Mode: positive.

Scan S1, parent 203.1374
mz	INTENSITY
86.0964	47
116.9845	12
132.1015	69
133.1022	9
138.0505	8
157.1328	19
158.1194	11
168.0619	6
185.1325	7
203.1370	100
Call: Main product ions: 157.1328 C8H17N2O+, 132.1015 C6H14NO2+, 86.0964 C5H12N+. Likely formula C9H18N2O3 ([M+H]+, ion C9H19N2O3+). tR 0.8 min.
Structure candidates for C9H18N2O3 [M+H]+, most likely first: Ala-Ile, CCC(C)C(NC(=O)C(C)N)C(=O)O: 0.30; Ala-Leu, CC(C)CC(NC(=O)C(C)N)C(=O)O: 0.24; H-Beta-Ala-Leu-OH, CC(C)CC(NC(=O)CCN)C(=O)O: 0.04; not listed: 0.42

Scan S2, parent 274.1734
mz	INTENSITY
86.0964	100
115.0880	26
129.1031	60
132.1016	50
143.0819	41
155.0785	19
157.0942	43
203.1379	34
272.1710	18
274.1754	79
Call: Peaks explained: 203.1379 C9H19N2O3+, 143.0819 C6H11N2O2+, 132.1016 C6H14NO2+, 86.0964 C5H12N+. Likely formula C12H23N3O4 ([M+H]+, ion C12H24N3O4+). tR 1.8 min.

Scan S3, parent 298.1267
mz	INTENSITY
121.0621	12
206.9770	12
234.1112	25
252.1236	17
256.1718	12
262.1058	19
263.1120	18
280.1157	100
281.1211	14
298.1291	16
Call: Main product ions: 280.1157 C14H18NO5+, 262.1058 C14H16NO4+, 234.1112 C13H16NO3+. The ion is C14H20NO6+. tR 1.0 min.

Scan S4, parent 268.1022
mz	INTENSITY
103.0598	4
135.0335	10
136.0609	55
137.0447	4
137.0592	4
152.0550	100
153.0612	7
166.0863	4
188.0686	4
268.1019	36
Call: Likely formula C10H13N5O4 ([M+H]+, ion C10H14N5O4+). tR 1.0 min.
Structure candidates for C10H13N5O4 [M+H]+, most likely first: 2'-Deoxyguanosine, N=c1nc(O)c2ncn(C3CC(O)C(CO)O3)c2[nH]1: 0.20; O=c1[nH]c(NC2CC(O)C(CO)O2)nc2nc[nH]c12: 0.04; not listed: 0.76

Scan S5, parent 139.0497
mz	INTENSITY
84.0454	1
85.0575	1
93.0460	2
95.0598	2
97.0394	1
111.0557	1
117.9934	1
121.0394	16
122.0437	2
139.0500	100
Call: Neutral losses: H2O (water) to 121.0394, CO2 (carbon dioxide) to 95.0598. [M+H]+, C6H6N2O2, O=C(O)C=Cc1c[nH]cn1, Urocanic acid [level 2]. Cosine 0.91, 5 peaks. tR 0.4 min.

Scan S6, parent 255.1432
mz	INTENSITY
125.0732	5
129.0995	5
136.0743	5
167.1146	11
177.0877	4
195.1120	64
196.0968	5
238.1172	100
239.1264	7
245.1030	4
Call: Fragment formulas: 238.1172 C11H16N3O3+, 195.1120 C10H15N2O2+, 136.0743 C8H10NO+. Likely formula C11H18N4O3 ([M+H]+, ion C11H19N4O3+). tR 1.6 min.
Structure candidates for C11H18N4O3 [M+H]+, most likely first: NC(=O)NCCCC1NC(=O)C2CCCN2C1=O (in silico): 0.22; not listed: 0.78

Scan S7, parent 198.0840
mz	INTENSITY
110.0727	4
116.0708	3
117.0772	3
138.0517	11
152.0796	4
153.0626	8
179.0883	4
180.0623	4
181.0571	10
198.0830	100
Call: Fragments: 181.0571 C6H10N2NaO3+, 153.0626 C5H10N2NaO2+, 152.0796 C5H11N3NaO+, 138.0517 C5H9NNaO2+, 116.0708 C5H10NO2+. The ion is C6H13N3NaO3+. tR 0.3 min.
Structure candidates for C6H13N3O3 [M+Na]+, most likely first: Citrulline, NC(=O)NCCCC(N)C(=O)O: 0.26; not listed: 0.74

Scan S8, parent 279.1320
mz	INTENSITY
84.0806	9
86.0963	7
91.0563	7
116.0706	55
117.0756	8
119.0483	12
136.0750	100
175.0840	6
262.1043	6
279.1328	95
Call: Marker ions: 136.0750 tyrosine immonium. Level 3: C14H18N2O4 | [M+H]+ | tyrosyl-proline or isomer | NC(Cc1ccc(O)cc1)C(=O)N1CCCC1C(=O)O. tR 1.7 min.

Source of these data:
Species: Mus musculus
Instrument: maXis
Preparation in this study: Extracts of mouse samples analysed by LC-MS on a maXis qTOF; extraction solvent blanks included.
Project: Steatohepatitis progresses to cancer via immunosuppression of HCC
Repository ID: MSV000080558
